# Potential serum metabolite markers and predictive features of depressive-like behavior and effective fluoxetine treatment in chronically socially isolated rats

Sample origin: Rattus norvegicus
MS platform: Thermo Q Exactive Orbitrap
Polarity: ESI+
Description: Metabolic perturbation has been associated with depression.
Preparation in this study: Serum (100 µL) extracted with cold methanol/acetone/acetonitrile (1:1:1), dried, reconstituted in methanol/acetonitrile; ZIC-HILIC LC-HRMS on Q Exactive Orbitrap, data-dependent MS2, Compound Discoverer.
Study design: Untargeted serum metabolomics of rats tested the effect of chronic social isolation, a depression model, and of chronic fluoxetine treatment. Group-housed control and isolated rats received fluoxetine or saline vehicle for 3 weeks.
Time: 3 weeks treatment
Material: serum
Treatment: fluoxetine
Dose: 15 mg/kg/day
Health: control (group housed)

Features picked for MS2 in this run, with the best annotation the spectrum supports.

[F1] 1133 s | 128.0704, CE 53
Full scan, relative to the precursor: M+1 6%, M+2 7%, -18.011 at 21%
strong (>30%): 55.055 [C4H7+ (C2H3NO2 lost)] 82.065 [C5H8N+ (CH2O2 lost)] 128.072 [C6H10NO2+ (precursor)]
medium (5-30%): 54.034 [C3H4N+ (C3H6O2 lost)] 69.017 82.892 91.951
Best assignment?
Ion formula C6H10NO2+; adduct and structure open. Confidence 1.00.

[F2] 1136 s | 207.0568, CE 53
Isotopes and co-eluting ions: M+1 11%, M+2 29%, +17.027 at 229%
strong (>30%): 125.016 [C7H6Cl+ (C5H6O lost)]
medium (5-30%): 64.944 67.055 [C5H7+ (C7H5ClO lost)] 89.039 [C7H5+ (C5H7ClO lost)] 95.050 [C6H7O+ (C6H5Cl lost)] 99.000 [C5H4Cl+ (C7H8O lost)] 115.055 [C9H7+ (C3H5ClO lost)] 116.063 128.063 129.070 [C10H9+ (C2H3ClO lost)] 151.032 [C9H8Cl+ (C3H4O lost)] 152.062 165.011 [C9H6ClO+ (C3H6 lost)] 207.058 [C12H12ClO+ (precursor)]
What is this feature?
Ion formula C12H12ClO+; adduct and structure open. Confidence 0.99.

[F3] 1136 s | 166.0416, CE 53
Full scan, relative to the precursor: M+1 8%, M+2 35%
strong (>30%): 89.039 [C7H5+ (C2H4ClN lost)] 125.016 [C7H6Cl+ (C2H3N lost)]
medium (5-30%): 90.047 [C7H6+•] 99.000 [C5H4Cl+ (C4H5N lost)] 103.054 [C8H7+ (CH2ClN lost)] 120.081
weak (<5%): 79.054 [C6H7+ (C3H2ClN lost)]
Which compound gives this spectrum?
Ion formula C9H9ClN+; adduct and structure open. Likely class: Benzene and substituted derivatives. Confidence 0.99.

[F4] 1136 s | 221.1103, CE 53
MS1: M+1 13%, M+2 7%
strong (>30%): 90.038 [C3H8NS+ (C9H9N lost)] 221.111 [C12H17N2S+ (precursor)]
medium (5-30%): 71.991 [C2H2NS+ (C10H15N lost)] 164.053 [C9H10NS+ (C3H7N lost)]
Annotation?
[M+H]+ of C12H16N2S: Xylazine, Cc1cccc(C)c1NC1=NCCCS1, or an isomer much like it. Likely class: Benzene and substituted derivatives. Confidence 0.94.
Ranked candidates for C12H16N2S [M+H]+: 0.46 Xylazine, Cc1cccc(C)c1NC1=NCCCS1 | 0.54 none of these

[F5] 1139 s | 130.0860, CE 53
strong (>30%): 57.070 [C4H9+ (C2H3NO2 lost)] 84.081 [C5H10N+ (CH2O2 lost)]
medium (5-30%): 56.050 [C3H6N+ (C3H6O2 lost)] 59.967 70.066 [C4H8N+ (C2H4O2 lost)] 74.097 [C4H12N+ (C2O2 lost)] 85.040 88.040 [C3H6NO2+ (C3H6 lost)] 115.877 130.087 [C6H12NO2+ (precursor)]
Identity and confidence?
Ion C6H12NO2+, likely [M+H]+ of C6H11NO2; structure open. Likely class: Carboxylic acids and derivatives. Confidence 0.96.
Ranked candidates for C6H11NO2 [M+H]+: 0.16 Pipecolic acid, O=C(O)C1CCCCN1 | 0.04 2-iminohexanoic acid, CCCCC(=N)C(=O)O | 0.80 none of these

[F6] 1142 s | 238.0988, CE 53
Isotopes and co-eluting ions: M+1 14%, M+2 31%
strong (>30%): 125.016 [C7H6Cl+ chlorobenzyl]
medium (5-30%): 89.039 [C7H5+ (C6H12ClNO lost)] 115.055 [C9H7+ (C4H10ClNO lost)] 116.062 128.062 [C10H8+•] 129.070 [C10H9+ (C3H8ClNO lost)] 163.031 [C10H8Cl+ (C3H9NO lost)] 179.063 207.057 220.089 238.100 [C13H17ClNO+ (precursor)]
weak (<5%): 99.000 [C5H4Cl+ (C8H13NO lost)]
Which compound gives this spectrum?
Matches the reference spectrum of Ketamine. Formula C13H16ClNO, ion [M+H]+, structure Clc1ccccc1C1(NC)CCCCC1=O. Belongs to Benzenoids > Benzene and substituted derivatives.

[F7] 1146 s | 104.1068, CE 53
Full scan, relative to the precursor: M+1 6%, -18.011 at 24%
strong (>30%): 58.066 [C3H8N+ dimethyliminium] 60.081 [C3H10N+ protonated trimethylamine] 104.107 [C5H14NO+ (precursor)]
weak (<5%): 59.073
Which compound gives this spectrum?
Choline, C[N+](C)(C)CCO; C5H14NO, [M]+. No standard was run. Likely class: Organonitrogen compounds. Confidence 0.92.
Ranked candidates for C5H14NO [M]+: 0.92 Choline, C[N+](C)(C)CCO | 0.08 none of these

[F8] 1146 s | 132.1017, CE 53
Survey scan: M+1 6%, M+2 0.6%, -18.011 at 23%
strong (>30%): 86.097 [C5H12N+ (CH2O2 lost)]
medium (5-30%): 68.050 [C4H6N+ (C2H8O2 lost)] 69.070 [C5H9+ (CH5NO2 lost)] 81.038 83.878 86.060 [C4H8NO+ (C2H6O lost)] 91.951 98.133 108.956
Annotation?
Ion C6H14NO2+, likely [M+H]+ of C6H13NO2; structure open. Likely class: Carboxylic acids and derivatives. Confidence 0.95.
Ranked candidates for C6H13NO2 [M+H]+: 0.30 Leucine, CC(C)CC(N)C(=O)O | 0.08 Isoleucine, CCC(C)C(N)C(=O)O | 0.04 Norleucine, CCCCC(N)C(=O)O | 0.58 none of these

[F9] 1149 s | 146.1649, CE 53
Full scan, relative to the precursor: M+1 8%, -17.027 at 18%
strong (>30%): 72.081 [C4H10N+ (C3H10N2 lost)]
medium (5-30%): 58.066 [C3H8N+ (C4H12N2 lost)] 64.928 84.081 112.112 129.139 [C7H17N2+ (NH3 lost)] 146.166 [C7H20N3+ (precursor)]
Annotation?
spermidine, C7H19N3, [M+H]+, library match (level 2). SMILES NCCCCNCCCN. (Organic nitrogen compounds > Organonitrogen compounds)

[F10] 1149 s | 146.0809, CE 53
strong (>30%): 72.081 [C4H10N+ (C2H2O3 lost)]
medium (5-30%): 58.066 [C3H8N+ (C3H4O3 lost)] 84.081 [C5H10N+ (CH2O3 lost)] 112.113 129.139
Annotation?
Ion C6H12NO3+, likely [M+H]+ of C6H11NO3; structure open. Likely class: Carboxylic acids and derivatives. Confidence 0.97.

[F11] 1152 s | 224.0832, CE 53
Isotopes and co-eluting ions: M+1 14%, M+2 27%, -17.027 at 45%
strong (>30%): 56.943 125.016 [C7H6Cl+ (C5H9NO lost)]
medium (5-30%): 72.937 89.039 [C7H5+ (C5H10ClNO lost)] 90.948 113.964 115.055 [C9H7+ (C3H8ClNO lost)] 128.062 131.975 153.071 159.970 179.063 [C11H12Cl+ (CH3NO lost)] 207.058 [C12H12ClO+ (NH3 lost)] 224.084 [C12H15ClNO+ (precursor)]
What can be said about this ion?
Ion formula C12H15ClNO+; adduct and structure open. Likely class: Benzene and substituted derivatives. Confidence 1.00.

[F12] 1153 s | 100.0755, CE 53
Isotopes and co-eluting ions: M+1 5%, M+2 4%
strong (>30%): 58.029 [C2H4NO+ (C3H6 lost)] 59.032 60.045 [C2H6NO+ (C3H4 lost)]
medium (5-30%): 60.056
What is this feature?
Ion formula C5H10NO+; adduct and structure open. Confidence 1.00.

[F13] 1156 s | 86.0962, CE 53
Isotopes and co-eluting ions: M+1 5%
strong (>30%): 71.073 86.097 [C5H12N+ (precursor)]
medium (5-30%): 56.050 [C3H6N+ (C2H6 lost)] 57.058 58.065 [C3H8N+ (C2H4 lost)]
Which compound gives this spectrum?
Ion formula C5H12N+; adduct and structure open. Likely class: Organonitrogen compounds. Confidence 1.00.

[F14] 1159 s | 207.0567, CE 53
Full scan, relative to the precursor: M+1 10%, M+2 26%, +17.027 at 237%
strong (>30%): 125.016 [C7H6Cl+ (C5H6O lost)]
medium (5-30%): 59.004 89.039 [C7H5+ (C5H7ClO lost)] 95.050 [C6H7O+ (C6H5Cl lost)] 115.054 [C9H7+ (C3H5ClO lost)] 116.063 [C9H8+•] 120.080 128.063 138.996 [C7H4ClO+ (C5H8 lost)] 141.010 [C7H6ClO+ (C5H6 lost)] 153.070 [C12H9+ (H3ClO lost)] 165.010 [C9H6ClO+ (C3H6 lost)] 179.062 [C11H12Cl+ (CO lost)] 207.057 [C12H12ClO+ (precursor)]
Identity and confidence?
Ion formula C12H12ClO+; adduct and structure open. Confidence 0.99.

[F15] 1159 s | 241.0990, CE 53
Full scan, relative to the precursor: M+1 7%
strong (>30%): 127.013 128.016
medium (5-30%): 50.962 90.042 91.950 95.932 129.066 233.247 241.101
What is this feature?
No annotation.

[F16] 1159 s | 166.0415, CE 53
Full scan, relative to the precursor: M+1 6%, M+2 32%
strong (>30%): 89.039 [C7H5+ (C2H4ClN lost)] 125.016 [C7H6Cl+ (C2H3N lost)]
medium (5-30%): 63.023 [C5H3+ (C4H6ClN lost)] 90.047 [C7H6+•] 99.000 [C5H4Cl+ (C4H5N lost)] 103.055 [C8H7+ (CH2ClN lost)] 120.081
What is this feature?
Ion formula C9H9ClN+; adduct and structure open. Likely class: Benzene and substituted derivatives. Confidence 0.99.

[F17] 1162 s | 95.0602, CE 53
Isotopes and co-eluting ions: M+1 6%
strong (>30%): 54.034 [C3H4N+ (C2H3N lost)]
medium (5-30%): 95.060 [C5H7N2+ (precursor)]
Identity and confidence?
Ion formula C5H7N2+; adduct and structure open. Confidence 0.99.

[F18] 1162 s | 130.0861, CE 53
strong (>30%): 57.070 [C4H9+ (C2H3NO2 lost)] 84.081 [C5H10N+ (CH2O2 lost)]
medium (5-30%): 56.050 [C3H6N+ (C3H6O2 lost)] 70.066 [C4H8N+ (C2H4O2 lost)] 74.097 [C4H12N+ (C2O2 lost)] 96.053 130.087 [C6H12NO2+ (precursor)]
Identity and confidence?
Ion C6H12NO2+, likely [M+H]+ of C6H11NO2; structure open. Likely class: Carboxylic acids and derivatives. Confidence 0.94.
Ranked candidates for C6H11NO2 [M+H]+: 0.16 Pipecolic acid, O=C(O)C1CCCCN1 | 0.04 2-iminohexanoic acid, CCCCC(=N)C(=O)O | 0.80 none of these

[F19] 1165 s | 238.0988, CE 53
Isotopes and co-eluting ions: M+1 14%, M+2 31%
strong (>30%): 125.016 [C7H6Cl+ chlorobenzyl]
medium (5-30%): 89.039 [C7H5+ (C6H12ClNO lost)] 115.055 [C9H7+ (C4H10ClNO lost)] 116.062 128.062 [C10H8+•] 129.070 [C10H9+ (C3H8ClNO lost)] 163.031 [C10H8Cl+ (C3H9NO lost)] 179.063 207.058 220.090 238.100 [C13H17ClNO+ (precursor)]
weak (<5%): 99.000 [C5H4Cl+ (C8H13NO lost)]
Annotation?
[M+H]+, C13H16ClNO, CNC1(c2ccccc2Cl)CCCCC1=O, Ketamine [level 2]. Class: Benzenoids > Benzene and substituted derivatives.

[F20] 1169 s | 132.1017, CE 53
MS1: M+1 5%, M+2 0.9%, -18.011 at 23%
strong (>30%): 86.097 [C5H12N+ (CH2O2 lost)]
medium (5-30%): 53.065 68.050 [C4H6N+ (C2H8O2 lost)] 69.070 [C5H9+ (CH5NO2 lost)] 86.060 [C4H8NO+ (C2H6O lost)] 91.951
Identity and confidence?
Ion formula C6H14NO2+; adduct and structure open. Likely class: Carboxylic acids and derivatives. Confidence 1.00.

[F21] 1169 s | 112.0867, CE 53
strong (>30%): 68.050 [C4H6N+ (CH4N2 lost)] 95.061 [C5H7N2+ (NH3 lost)]
medium (5-30%): 83.061 [C4H7N2+ (CH3N lost)] 84.081 95.024 112.087 [C5H10N3+ (precursor)]
weak (<5%): 96.045
What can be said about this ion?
Histamine, NCCc1c[nH]cn1; C5H9N3, [M+H]+. No standard was run. Likely class: Organonitrogen compounds. Confidence 0.94.
Ranked candidates for C5H9N3 [M+H]+: 0.94 Histamine, NCCc1c[nH]cn1 | 0.06 none of these

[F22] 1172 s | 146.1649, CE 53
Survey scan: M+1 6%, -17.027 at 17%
strong (>30%): 72.081 [C4H10N+ (C3H10N2 lost)]
medium (5-30%): 58.066 [C3H8N+ (C4H12N2 lost)] 64.928 84.081 112.112 129.139 [C7H17N2+ (NH3 lost)]
weak (<5%): 146.165 [C7H20N3+ (precursor)]
What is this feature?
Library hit: spermidine; C7H19N3; [M+H]+; C(CCCN)NCCCN. Class: Organonitrogen compounds.

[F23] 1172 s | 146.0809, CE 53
strong (>30%): 72.081 [C4H10N+ (C2H2O3 lost)]
medium (5-30%): 58.066 [C3H8N+ (C3H4O3 lost)] 84.081 [C5H10N+ (CH2O3 lost)] 112.113 129.139
Best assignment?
Ion C6H12NO3+, likely [M+H]+ of C6H11NO3; structure open. Likely class: Carboxylic acids and derivatives. Confidence 0.96.

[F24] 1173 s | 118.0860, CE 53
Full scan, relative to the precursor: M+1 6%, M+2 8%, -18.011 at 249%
strong (>30%): 55.952 56.050 [C3H6N+ (C2H6O2 lost)] 74.060 [C3H8NO+ (C2H4O lost)] 103.055
Which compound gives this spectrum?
Ion formula C5H12NO2+; adduct and structure open. Confidence 0.99.

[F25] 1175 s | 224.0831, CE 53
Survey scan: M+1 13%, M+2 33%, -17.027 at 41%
strong (>30%): 72.937 125.016 [C7H6Cl+ (C5H9NO lost)]
medium (5-30%): 56.943 89.039 [C7H5+ (C5H10ClNO lost)] 90.948 113.964 115.055 [C9H7+ (C3H8ClNO lost)] 116.062 [C9H8+•] 129.070 [C10H9+ (C2H6ClNO lost)] 131.975 153.071 159.970 179.063 [C11H12Cl+ (CH3NO lost)] 207.058 [C12H12ClO+ (NH3 lost)]
What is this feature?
Ion formula C12H15ClNO+; adduct and structure open. Likely class: Benzene and substituted derivatives. Confidence 1.00.

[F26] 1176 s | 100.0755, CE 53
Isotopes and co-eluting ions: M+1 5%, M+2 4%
strong (>30%): 58.029 [C2H4NO+ (C3H6 lost)] 59.033 60.045 [C2H6NO+ (C3H4 lost)]
medium (5-30%): 59.993 63.028
What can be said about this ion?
Ion formula C5H10NO+; adduct and structure open. Confidence 0.98.
Ranked candidates for C5H9NO [M+H]+: 0.09 alpha-Valerolactam, CCCC1NC1=O | 0.05 1-propylaziridin-2-one, CCCN1CC1=O | 0.86 none of these

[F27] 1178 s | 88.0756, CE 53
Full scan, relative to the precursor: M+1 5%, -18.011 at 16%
strong (>30%): 70.065 [C4H8N+ (H2O lost)] 88.076 [C4H10NO+ (precursor)]
medium (5-30%): 71.013
What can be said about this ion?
Ion C4H10NO+, likely [M+H]+ of C4H9NO; structure open. Confidence 0.93.
Ranked candidates for C4H9NO [M+H]+: 0.17 2-(1-Aziridinyl)ethanol, OCCN1CC1 | 0.06 pyrrolidin-3-ol, OC1CCNC1 | 0.06 Morpholine, C1COCCN1 | 0.04 3-aminobutan-2-one, CC(=O)C(C)N | 0.67 none of these

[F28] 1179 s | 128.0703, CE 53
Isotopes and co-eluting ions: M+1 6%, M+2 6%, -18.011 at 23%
strong (>30%): 55.055 [C4H7+ (C2H3NO2 lost)] 82.065 [C5H8N+ (CH2O2 lost)] 128.071 [C6H10NO2+ (precursor)]
Identity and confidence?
Ion formula C6H10NO2+; adduct and structure open. Confidence 1.00.
Ranked candidates: 0.19 O=C(O)C1=NCCCC1 as [M+H]+ | 0.07 Isoguvacine, O=C(O)C1=CCNCC1 as [M+H]+ | 0.04 O=C(O)C1CCC(O)CN1 as [M+H-H2O]+ | 0.04 4-Methylene-proline, C=C1CNC(C(=O)O)C1 as [M+H]+ | 0.66 none of these

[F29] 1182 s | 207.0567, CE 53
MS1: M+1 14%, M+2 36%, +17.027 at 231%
strong (>30%): 125.016 [C7H6Cl+ (C5H6O lost)] 207.059 [C12H12ClO+ (precursor)]
medium (5-30%): 89.039 [C7H5+ (C5H7ClO lost)] 95.049 [C6H7O+ (C6H5Cl lost)] 99.000 [C5H4Cl+ (C7H8O lost)] 102.047 [C8H6+•] 115.055 [C9H7+ (C3H5ClO lost)] 116.062 128.062 [C10H8+•] 129.070 [C10H9+ (C2H3ClO lost)] 138.995 [C7H4ClO+ (C5H8 lost)] 151.031 [C9H8Cl+ (C3H4O lost)] 163.031 [C10H8Cl+ (C2H4O lost)] 165.010 [C9H6ClO+ (C3H6 lost)]
Best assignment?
Ion formula C12H12ClO+; adduct and structure open. Confidence 0.99.

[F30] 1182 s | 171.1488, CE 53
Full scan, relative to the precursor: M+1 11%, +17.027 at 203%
strong (>30%): 55.055 [C4H7+ (C5H12N2O lost)] 72.045 [C3H6NO+ (C6H13N lost)] 171.150 [C9H19N2O+ (precursor)]
medium (5-30%): 83.086 [C6H11+ (C3H8N2O lost)] 84.045 [C4H6NO+ (C5H13N lost)] 87.108 89.072 [C3H9N2O+ (C6H10 lost)]
Annotation?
Ion formula C9H19N2O+; adduct and structure open. Confidence 1.00.

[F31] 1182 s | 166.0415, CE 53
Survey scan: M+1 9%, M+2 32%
strong (>30%): 89.039 [C7H5+ (C2H4ClN lost)] 125.016 [C7H6Cl+ (C2H3N lost)]
medium (5-30%): 90.047 [C7H6+•] 91.054 [C7H7+ (C2H2ClN lost)] 99.000 [C5H4Cl+ (C4H5N lost)] 103.054 [C8H7+ (CH2ClN lost)] 120.081
Annotation?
Ion formula C9H9ClN+; adduct and structure open. Likely class: Benzene and substituted derivatives. Confidence 0.99.

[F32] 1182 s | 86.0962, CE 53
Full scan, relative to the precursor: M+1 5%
strong (>30%): 86.097 [C5H12N+ (precursor)]
medium (5-30%): 56.050 [C3H6N+ (C2H6 lost)] 57.058 58.066 [C3H8N+ (C2H4 lost)] 71.073 77.926
Identity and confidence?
Ion formula C5H12N+; adduct and structure open. Confidence 0.99.

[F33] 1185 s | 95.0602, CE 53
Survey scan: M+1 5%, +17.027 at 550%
strong (>30%): 68.050 [C4H6N+ (HCN lost)] 95.061 [C5H7N2+ (precursor)]
medium (5-30%): 54.034 [C3H4N+ (C2H3N lost)]
weak (<5%): 67.042
Best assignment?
Ion formula C5H7N2+; adduct and structure open. Confidence 1.00.
